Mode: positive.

{"spectrum_id": "S1", "pepmass": 239.1254, "charge_state": "1+", "mass_to_charge": [57.0705, 59.0496, 67.0546, 81.0699, 84.9597, 89.0599, 90.9765, 95.0857, 97.0647, 105.0333, 109.1012, 113.0597, 123.0803, 133.0860, 137.0960, 163.0753, 165.0908, 179.1067, 198.1842, 205.9690, 221.1539, 239.1261], "abundance": [59, 57, 101, 53, 61, 369, 59, 70, 53, 81, 219, 100, 60, 153, 49, 102, 69, 75, 62, 50, 76, 999], "annotation": ["C4H9+ loss of C7H11NaO4", "C3H7O+ loss of C8H13NaO3", "C5H7+ loss of C6H13NaO4", "C6H9+ loss of C5H11NaO4", "", "C4H9O2+ loss of C7H11NaO2", "", "C7H11+ loss of C4H9NaO4", "C6H9O+ loss of C5H11NaO3", "C7H5O+ loss of C4H15NaO3", "C8H13+ loss of C3H7NaO4", "C6H9O2+ loss of C5H11NaO2", "C8H11O+ loss of C3H9NaO3", "C6H13O3+ loss of C5H7NaO", "C9H13O+ loss of C2H7NaO3", "", "C10H13O2+ loss of CH7NaO2", "C11H15O2+ loss of H5NaO2", "", "", "", "C11H20NaO4+ precursor"]}
Interpretation: Ion C11H20NaO4+, likely [M+Na]+ of C11H20O4; structure open. This ion alone may not settle the call. Observed at 273 s.

{"spectrum_id": "S2", "pepmass": 332.2792, "charge_state": "1+", "mass_to_charge": [67.0546, 69.0702, 71.0858, 81.0700, 83.0857, 85.1012, 93.0698, 95.0856, 99.0804, 107.0855, 109.1012, 113.0960, 121.1012, 133.1010, 135.0030, 135.1168, 149.0598, 149.1323, 153.1274, 191.1798, 261.2215, 279.2313], "abundance": [244, 138, 253, 403, 219, 206, 145, 703, 199, 244, 345, 291, 221, 139, 220, 999, 524, 216, 179, 301, 152, 910], "annotation": ["C5H7+", "C5H9+", "C5H11+", "C6H9+", "C6H11+", "C6H13+", "C7H9+", "C7H11+", "C6H11O+", "C8H11+", "C8H13+", "C7H13O+", "C9H13+", "C10H13+ loss of C8H25NO4", "", "C10H15+ loss of C8H23NO4", "", "C11H17+ loss of C7H21NO4", "C10H17O+ loss of C8H21NO3", "", "C18H29O+ loss of H9NO3", "C18H31O2+ loss of 2 H2O + NH3"]}
Interpretation: Ion C18H38NO4+, likely [M+NH4]+ of C18H34O4; structure open. Observed at 334 s.

{"spectrum_id": "S3", "pepmass": 433.3306, "charge_state": "1+", "mass_to_charge": [67.0547, 81.0702, 93.0701, 97.0648, 105.0698, 107.0856, 109.0650, 109.1011, 119.0487, 119.0858, 121.0647, 135.1163, 145.1014, 147.1175, 149.0959, 159.1171, 177.1273, 379.2997, 397.3090, 398.3164, 415.3192, 433.3322], "abundance": [71, 188, 143, 734, 999, 141, 192, 312, 281, 178, 343, 77, 77, 73, 80, 159, 425, 240, 546, 69, 274, 349], "annotation": ["C5H7+", "C6H9+", "C7H9+", "C6H9O+", "C8H9+", "C8H11+", "C7H9O+", "C8H13+", "C8H7O+", "C9H11+", "C8H9O+", "C10H15+", "C11H13+", "C11H15+", "C10H13O+", "C12H15+", "C12H17O+", "C27H39O+ loss of 3 H2O", "C27H41O2+ loss of 2 H2O", "", "C27H43O3+ loss of H2O", "C27H45O4+ precursor"]}
Interpretation: Ion formula C27H45O4+; adduct and structure open. Likely class: Steroids and steroid derivatives. Observed at 321 s.

{"spectrum_id": "S4", "pepmass": 189.0909, "charge_state": "1+", "mass_to_charge": [84.9597, 88.9526, 105.0698, 119.0856, 121.9649, 121.9732, 128.0622, 129.0698, 143.0857, 147.0806, 147.9894, 165.9820, 171.0800, 189.0910], "abundance": [7, 46, 10, 158, 7, 7, 12, 28, 45, 191, 6, 9, 10, 999], "annotation": ["", "", "C8H9+ loss of C4H4O2", "C9H11+ loss of C3H2O2", "", "", "", "C10H9+ loss of C2H4O2", "C11H11+ loss of CH2O2", "C10H11O+ loss of C2H2O", "", "", "C12H11O+ loss of H2O", "C12H13O2+ precursor"]}
Interpretation: Ion formula C12H13O2+; adduct and structure open. Observed at 277 s.

{"spectrum_id": "S5", "pepmass": 346.2048, "charge_state": "1+", "mass_to_charge": [67.0546, 69.0702, 81.0701, 83.0857, 88.0395, 93.0698, 95.0856, 97.1012, 105.0700, 107.0855, 109.1012, 119.0856, 122.0270, 123.1169, 133.1013, 147.1170, 161.1328, 163.1482, 165.1638, 189.1637, 207.1745, 346.2048], "abundance": [216, 225, 491, 227, 127, 111, 617, 170, 99, 205, 558, 231, 136, 225, 280, 138, 100, 127, 999, 737, 453, 141], "annotation": ["C5H7+", "C5H9+", "C6H9+", "C6H11+", "C3H6NO2+", "C7H9+", "C7H11+", "C7H13+", "C8H9+", "C8H11+", "C8H13+", "C9H11+", "C3H8NO2S+", "C9H15+", "C10H13+", "C11H15+ loss of C6H17NO4S", "C12H17+ loss of C5H15NO4S", "C12H19+ loss of C5H13NO4S", "C12H21+ loss of C5H11NO4S", "C14H21+ loss of C3H11NO4S", "C14H23O+ loss of C3H9NO3S", "C17H32NO4S+ precursor"]}
Interpretation: Ion formula C17H32NO4S+; adduct and structure open. Observed at 302 s.

{"spectrum_id": "S6", "pepmass": 225.1485, "charge_state": "1+", "mass_to_charge": [67.0546, 81.0702, 84.9598, 91.0544, 93.0702, 95.0492, 105.0699, 107.0857, 113.9639, 117.9797, 119.0492, 119.0857, 131.9747, 141.9586, 143.9968, 147.1167, 159.9700, 161.9700, 162.0072, 165.1276, 193.1223, 225.1494], "abundance": [284, 332, 590, 220, 225, 303, 320, 304, 422, 266, 373, 213, 199, 280, 234, 559, 297, 470, 917, 612, 999, 433], "annotation": ["C5H7+ loss of C8H14O3", "C6H9+ loss of C7H12O3", "", "C7H7+ loss of C6H14O3", "C7H9+ loss of C6H12O3", "C6H7O+ loss of C7H14O2", "C8H9+ loss of C5H12O3", "C8H11+ loss of C5H10O3", "", "", "C8H7O+ loss of C5H14O2", "C9H11+ loss of C4H10O3", "", "", "", "C11H15+ loss of C2H6O3", "", "", "", "C11H17O+ loss of C2H4O2", "C12H17O2+ loss of CH4O", "C13H21O3+ precursor"]}
Interpretation: Ion formula C13H21O3+; adduct and structure open. Observed at 313 s.
Ranked candidates for C13H20O3 [M+H]+: Methyl jasmonate, CCC=CCC1C(=O)CCC1CC(=O)OC 38%; none of these 62%

{"spectrum_id": "S7", "pepmass": 407.2790, "charge_state": "1+", "mass_to_charge": [67.0546, 69.0337, 69.0701, 79.0544, 81.0336, 81.0700, 83.0856, 91.0542, 93.0700, 95.0856, 105.0698, 107.0856, 109.1011, 119.0856, 121.1011, 123.1168, 131.0856, 133.1013, 147.1170, 371.2580, 389.2690, 407.2788], "abundance": [609, 399, 420, 346, 312, 999, 281, 365, 612, 717, 467, 455, 462, 385, 464, 289, 493, 408, 324, 543, 473, 307], "annotation": ["C5H7+", "C4H5O+", "C5H9+", "C6H7+", "C5H5O+", "C6H9+", "C6H11+", "C7H7+", "C7H9+", "C7H11+", "C8H9+", "C8H11+", "C8H13+", "C9H11+", "C9H13+", "C9H15+", "C10H11+", "C10H13+", "C11H15+", "C24H35O3+ loss of 2 H2O", "C24H37O4+ loss of H2O", "C24H39O5+ precursor"]}
Interpretation: Ion formula C24H39O5+; adduct and structure open. Observed at 397 s.

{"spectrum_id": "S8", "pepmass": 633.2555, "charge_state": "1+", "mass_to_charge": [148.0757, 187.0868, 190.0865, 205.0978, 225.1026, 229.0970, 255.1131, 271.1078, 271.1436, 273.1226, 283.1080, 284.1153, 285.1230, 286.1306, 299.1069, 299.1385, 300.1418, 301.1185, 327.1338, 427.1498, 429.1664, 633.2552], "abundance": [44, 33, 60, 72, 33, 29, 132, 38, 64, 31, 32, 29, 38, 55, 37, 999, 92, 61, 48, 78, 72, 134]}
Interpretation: Not annotated. Observed at 301 s.

{"spectrum_id": "S9", "pepmass": 329.1745, "charge_state": "1+", "mass_to_charge": [90.9768, 105.0700, 119.0492, 120.0527, 131.0856, 142.0778, 157.1014, 175.1115, 264.8733, 282.8842], "abundance": [42, 38, 999, 49, 109, 52, 250, 34, 39, 36], "annotation": ["", "", "C8H7O+", "", "C10H11+ loss of C10H14O4", "", "C12H13+ loss of C8H12O4", "", "", ""]}
Interpretation: Tentative composition C20H25O4+. Observed at 313 s.

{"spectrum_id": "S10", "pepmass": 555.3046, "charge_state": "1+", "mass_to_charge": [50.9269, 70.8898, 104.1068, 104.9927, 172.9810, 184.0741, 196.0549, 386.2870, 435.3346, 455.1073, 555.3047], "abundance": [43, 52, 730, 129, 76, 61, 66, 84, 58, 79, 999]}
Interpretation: Not annotated. Observed at 394 s.

{"spectrum_id": "S11", "pepmass": 907.5782, "charge_state": "1+", "mass_to_charge": [57.0706, 62.0605, 70.0654, 71.0859, 72.0810, 84.0440, 86.0966, 95.0853, 104.1069, 105.1103, 129.1031, 153.0293, 155.0107, 184.0731, 282.2802, 297.8855, 313.2730, 314.2768, 393.2396, 422.2156, 436.2830, 454.2921], "abundance": [25, 205, 27, 30, 37, 30, 175, 33, 887, 41, 23, 26, 37, 53, 88, 26, 999, 88, 45, 23, 186, 236], "annotation": ["", "C2H8NO+", "", "", "", "", "C5H12N+", "", "C5H14NO+", "", "", "", "", "C5H15NO4P+", "C18H36NO+", "", "C19H37O3+", "", "", "", "", "C21H45NO7P+"]}
Interpretation: Ion formula C42H89N2O14P2+; adduct and structure open. Observed at 374 s.

{"spectrum_id": "S12", "pepmass": 362.2177, "charge_state": "1+", "mass_to_charge": [90.9766, 99.0804, 113.0597, 127.0754, 158.9643, 171.1015], "abundance": [100, 445, 999, 356, 29, 364], "annotation": ["", "C6H11O+", "C6H9O2+", "C7H11O2+", "", "C9H15O3+ loss of C8H17NO4"]}
Interpretation: Ion C17H32NO7+, likely [M+NH4]+ of C17H28O7; structure open. Observed at 281 s.

{"spectrum_id": "S13", "pepmass": 203.1065, "charge_state": "1+", "mass_to_charge": [60.0449, 69.0339, 84.9598, 105.0699, 111.0437, 129.0698, 139.9821, 142.0780, 144.8503, 147.0808, 157.1015, 161.0962, 162.0078, 185.0958, 190.9664, 203.1067], "abundance": [98, 13, 57, 46, 14, 52, 21, 152, 13, 22, 241, 25, 62, 126, 14, 999], "annotation": ["", "C4H5O+ loss of C9H10O", "", "C8H9+ loss of C5H6O2", "C6H7O2+ loss of C7H8", "C10H9+ loss of C3H6O2", "", "C11H10+•", "", "C10H11O+ loss of C3H4O", "C12H13+ loss of CH2O2", "C11H13O+ loss of C2H2O", "", "C13H13O+ loss of H2O", "", "C13H15O2+ precursor"]}
Interpretation: Ion formula C13H15O2+; adduct and structure open. Observed at 309 s.
Ranked candidates for C13H14O2 [M+H]+: Incrustoporin, CCC1C=C(c2ccc(C)cc2)C(=O)O1 5%; CC1=C(C)C(c2ccc(C)cc2)OC1=O (in silico) 5%; none of these 90%

{"spectrum_id": "S14", "pepmass": 211.1327, "charge_state": "1+", "mass_to_charge": [80.9479, 133.1013, 147.1169, 151.1118, 152.1152, 165.1274, 193.1219, 211.1329], "abundance": [25, 42, 23, 999, 57, 104, 34, 191], "annotation": ["", "C10H13+ loss of C2H6O3", "", "C10H15O+ loss of C2H4O2", "", "C11H17O+ loss of CH2O2", "", "C12H19O3+ precursor"]}
Interpretation: Ion C12H19O3+, likely [M+H]+ of C12H18O3; structure open. Observed at 326 s.
Ranked candidates for C12H18O3 [M+H]+: Jasmonic acid, CCC=CCC1C(=O)CCC1CC(=O)O 21%; CCCc1oc(CCC(=O)O)c(C)c1C (in silico) 9%; none of these 70%

{"spectrum_id": "S15", "pepmass": 302.2142, "charge_state": "1+", "mass_to_charge": [55.0547, 67.0546, 69.0703, 81.0701, 83.0857, 93.0699, 95.0856, 97.1013, 107.0856, 109.1012, 119.0855, 121.1012, 123.1170, 133.1012, 137.0960, 147.1169, 161.1326, 163.1479, 165.1639, 189.1638, 207.1745, 285.1881], "abundance": [77, 206, 202, 402, 186, 73, 522, 134, 139, 450, 154, 104, 146, 222, 75, 122, 97, 114, 999, 701, 348, 171], "annotation": ["C4H7+", "C5H7+", "C5H9+", "C6H9+", "C6H11+", "C7H9+", "C7H11+", "C7H13+", "C8H11+ loss of C8H21NO2S", "C8H13+ loss of C8H19NO2S", "C9H11+ loss of C7H21NO2S", "C9H13+ loss of C7H19NO2S", "C9H15+ loss of C7H17NO2S", "C10H13+ loss of C6H19NO2S", "C9H13O+ loss of C7H19NOS", "C11H15+ loss of C5H17NO2S", "C12H17+ loss of C4H15NO2S", "C12H19+ loss of C4H13NO2S", "C12H21+ loss of C4H11NO2S", "C14H21+ loss of C2H11NO2S", "C14H23O+ loss of C2H9NOS", "C16H29O2S+ loss of NH3"]}
Interpretation: Tentative composition C16H32NO2S+. Observed at 310 s.

{"spectrum_id": "S16", "pepmass": 274.2160, "charge_state": "1+", "mass_to_charge": [104.0494, 106.0651, 132.0809, 146.0963, 172.1122, 184.1118, 198.1281, 212.1434, 213.1507, 214.1584, 226.1592, 227.1669, 254.1902, 256.2059, 257.2091], "abundance": [39, 29, 67, 24, 27, 31, 25, 114, 55, 21, 133, 60, 222, 999, 94], "annotation": ["", "", "C9H10N+ loss of C9H18O", "", "", "", "", "C15H18N+ loss of C3H10O", "", "", "C16H20N+ loss of C2H8O", "", "", "C18H26N+ loss of H2O", ""]}
Interpretation: Tentative composition C18H28NO+. Observed at 393 s.

{"spectrum_id": "S17", "pepmass": 514.3478, "charge_state": "1+", "mass_to_charge": [57.0704, 80.0496, 90.0550, 98.0602, 112.0507, 116.0706, 132.0764, 170.0560, 172.0724, 184.0719, 186.0875, 194.0926, 196.0718, 210.0867, 228.0978, 240.0978, 246.1082, 258.1083, 276.1186, 277.1214, 496.3379, 514.3486], "abundance": [28, 29, 33, 50, 61, 53, 50, 127, 40, 62, 52, 36, 37, 28, 89, 140, 128, 304, 999, 47, 179, 655], "annotation": ["", "", "", "C5H8NO+", "C4H6N3O+", "C5H10NO2+", "C4H10N3O2+", "C6H8N3O3+", "C6H10N3O3+", "C7H10N3O3+", "C7H12N3O3+", "", "", "", "C9H14N3O4+", "C10H14N3O4+", "C9H16N3O5+", "C10H16N3O5+", "C10H18N3O6+", "", "C26H46N3O6+ loss of H2O", "C26H48N3O7+ precursor"]}
Interpretation: Ion C26H48N3O7+, likely [M+H]+ of C26H47N3O7; structure open. Likely class: Carboxylic acids and derivatives. Observed at 386 s.

{"spectrum_id": "S18", "pepmass": 379.3052, "charge_state": "1+", "mass_to_charge": [57.0703, 71.0858, 73.0650, 85.1012, 89.0597, 90.0629, 107.0706, 119.0492, 133.0859, 177.1120, 217.2057, 239.1495, 264.2683, 303.3269, 319.1946, 320.1970, 335.2797, 337.2056, 338.2087, 355.2158], "abundance": [273, 243, 31, 233, 999, 25, 33, 26, 435, 28, 24, 37, 85, 25, 51, 39, 26, 178, 110, 27], "annotation": ["C4H9+", "C5H11+", "", "C6H13+", "C4H9O2+", "", "", "", "C6H13O3+", "", "", "", "", "", "", "", "", "", "", ""]}
Interpretation: Ion formula C20H43O6+; adduct and structure open. Likely class: Organooxygen compounds. Observed at 382 s.

{"spectrum_id": "S19", "pepmass": 449.2894, "charge_state": "1+", "mass_to_charge": [67.0546, 79.0543, 81.0336, 81.0700, 91.0542, 93.0699, 95.0855, 105.0700, 107.0855, 117.0698, 119.0856, 121.1011, 131.0855, 133.1011, 145.1013, 147.1168, 157.1012, 171.1166, 203.1793, 269.2257, 287.2363, 449.2899], "abundance": [819, 470, 543, 966, 674, 998, 835, 825, 607, 706, 788, 650, 999, 671, 698, 496, 471, 617, 587, 526, 668, 664], "annotation": ["C5H7+", "C6H7+", "C5H5O+", "C6H9+", "C7H7+", "C7H9+", "C7H11+", "C8H9+", "C8H11+", "C9H9+", "C9H11+", "C9H13+", "C10H11+", "C10H13+", "C11H13+", "C11H15+", "C12H13+", "C13H15+", "C15H23+", "C20H29+ loss of C6H12O6", "C20H31O+ loss of C6H10O5", "C26H41O6+ precursor"]}
Interpretation: Ion formula C26H41O6+; adduct and structure open. Observed at 397 s.

{"spectrum_id": "S20", "pepmass": 528.4094, "charge_state": "1+", "mass_to_charge": [57.0704, 60.0812, 71.0858, 73.0651, 85.1013, 87.0442, 89.0597, 99.1169, 104.1069, 117.0910, 133.0859, 134.0326, 152.0707, 170.0810, 177.1120, 185.1902, 188.0924, 229.2167, 273.2410, 371.2295, 426.3204, 511.3824], "abundance": [212, 190, 258, 68, 275, 53, 999, 23, 707, 75, 524, 29, 54, 111, 159, 24, 97, 72, 50, 56, 62, 70], "annotation": ["C4H9+", "", "C5H11+", "C4H9O+", "C6H13+", "C4H7O2+", "C4H9O2+", "", "", "C6H13O2+", "C6H13O3+", "", "C8H10NO2+", "C8H12NO3+", "C8H17O4+", "", "C8H14NO4+", "C14H29O2+", "", "", "C24H44NO5+ loss of C2H14O4", "C26H55O9+ loss of NH3"]}
Interpretation: Ion formula C26H58NO9+; adduct and structure open. Likely class: Organooxygen compounds. Observed at 382 s.

{"spectrum_id": "S21", "pepmass": 206.1537, "charge_state": "1+", "mass_to_charge": [56.9653, 57.0339, 93.0573, 94.0653, 95.0854, 104.0495, 113.9635, 115.9642, 116.0526, 118.0651, 130.0650, 132.0808, 145.0889, 146.0965, 158.0968, 159.1042, 160.1117, 165.1134, 188.1433, 189.1466, 206.1539], "abundance": [23, 24, 167, 143, 56, 91, 30, 24, 52, 146, 29, 231, 27, 252, 27, 102, 32, 79, 999, 35, 528], "annotation": ["", "", "C6H7N+•", "C6H8N+ loss of C7H12O", "C7H11+ loss of C6H9NO", "C7H6N+ loss of C6H14O", "", "", "", "C8H8N+ loss of C5H12O", "", "C9H10N+ loss of C4H10O", "", "C10H12N+ loss of C3H8O", "", "C11H13N+•", "", "", "C13H18N+ loss of H2O", "", "C13H20NO+ precursor"]}
Interpretation: Ion C13H20NO+, likely [M+H]+ of C13H19NO; structure open. Observed at 343 s.

{"spectrum_id": "S22", "pepmass": 316.2479, "charge_state": "1+", "mass_to_charge": [57.0704, 71.0859, 98.0965, 116.1070, 140.1070, 144.1020, 149.0599, 150.0639, 158.1177, 158.1538, 159.1212, 159.1580, 204.1231, 232.9282, 250.9403, 270.2427, 271.2448, 316.2480], "abundance": [60, 72, 152, 62, 90, 285, 62, 50, 999, 138, 27, 20, 392, 50, 20, 303, 36, 343], "annotation": ["C4H9+", "C5H11+", "C6H12N+", "C6H14NO+", "C8H14NO+ loss of C9H20O3", "C7H14NO2+ loss of C10H20O2", "C9H9O2+ loss of C8H25NO2", "", "C8H16NO2+ loss of C9H18O2", "C9H20NO+ loss of C8H14O3", "", "", "C9H18NO4+ loss of C8H16", "", "", "C16H32NO2+ loss of CH2O2", "", "C17H34NO4+ precursor"]}
Interpretation: Ion formula C17H34NO4+; adduct and structure open. Likely class: Carboxylic acids and derivatives. Observed at 279 s.

{"spectrum_id": "S23", "pepmass": 412.2846, "charge_state": "1+", "mass_to_charge": [76.0395, 95.0856, 105.0702, 107.0854, 133.1010, 145.1015, 157.1015, 158.0813, 159.1169, 185.1322, 199.1483, 209.1325, 211.1484, 213.1638, 225.1638, 227.1434, 227.1785, 295.2416, 319.2419, 337.2523, 338.2561, 412.2851], "abundance": [513, 122, 121, 166, 132, 148, 117, 323, 151, 131, 186, 441, 127, 272, 177, 270, 193, 111, 643, 906, 158, 999], "annotation": ["C2H6NO2+", "C7H11+", "C8H9+", "C8H11+", "C10H13+", "C11H13+", "C12H13+", "C7H12NO3+", "C12H15+", "C14H17+", "C15H19+", "C16H17+", "C16H19+", "C16H21+ loss of C10H17NO3", "C17H21+ loss of C9H17NO3", "C16H19O+ loss of C10H19NO2", "C17H23+ loss of C9H15NO3", "C22H31+ loss of C4H7NO3", "C24H31+ loss of C2H7NO3", "C24H33O+ loss of C2H5NO2", "", "C26H38NO3+ precursor"]}
Interpretation: Ion formula C26H38NO3+; adduct and structure open. Likely class: Steroids and steroid derivatives. Observed at 272 s.

{"spectrum_id": "S24", "pepmass": 616.3455, "charge_state": "1+", "mass_to_charge": [57.0703, 58.0656, 62.0605, 71.0859, 85.1011, 86.0601, 95.0855, 97.0284, 110.0600, 122.0598, 124.0758, 134.0601, 140.0706, 152.0705, 170.0811, 188.0916, 313.2729, 314.2763, 436.2821, 454.2945, 514.2916, 532.3032], "abundance": [59, 32, 48, 49, 45, 195, 36, 85, 92, 64, 34, 37, 108, 130, 100, 81, 999, 96, 41, 48, 38, 39], "annotation": ["C4H9+", "", "C2H8NO+", "C5H11+", "C6H13+", "C4H8NO+", "", "C5H5O2+", "C6H8NO+", "C7H8NO+", "", "", "C7H10NO2+", "C8H10NO2+", "C8H12NO3+", "C8H14NO4+", "C19H37O3+", "", "C21H43NO6P+ loss of C6H12O6", "C21H45NO7P+ loss of C6H10O5", "", ""]}
Interpretation: Ion C27H55NO12P+, likely [M+H]+ of C27H54NO12P; structure open. Likely class: Glycerophospholipids. Observed at 362 s.

{"spectrum_id": "S25", "pepmass": 330.2456, "charge_state": "1+", "mass_to_charge": [57.0703, 67.0546, 69.0703, 81.0699, 83.0857, 90.9767, 95.0854, 97.1012, 109.1012, 111.1170, 119.0855, 123.1169, 133.1008, 147.1175, 159.0804, 193.1951, 217.1955, 235.2048, 257.0565, 268.2631, 313.2185, 330.2409], "abundance": [293, 197, 286, 639, 313, 492, 509, 311, 300, 217, 111, 259, 177, 196, 293, 999, 380, 122, 221, 269, 404, 124], "annotation": ["C4H9+", "C5H7+", "C5H9+", "C6H9+", "C6H11+", "", "C7H11+", "C7H13+", "C8H13+", "C8H15+", "C9H11+", "C9H15+", "C10H13+ loss of C8H23NO2S", "C11H15+ loss of C7H21NO2S", "", "C14H25+ loss of C4H11NO2S", "C16H25+ loss of C2H11NO2S", "C16H27O+ loss of C2H9NOS", "", "C17H34NO+ loss of CH2OS", "C18H33O2S+ loss of NH3", ""]}
Interpretation: Best formula C18H35NO2S as [M+H]+; not identified further. Observed at 343 s.
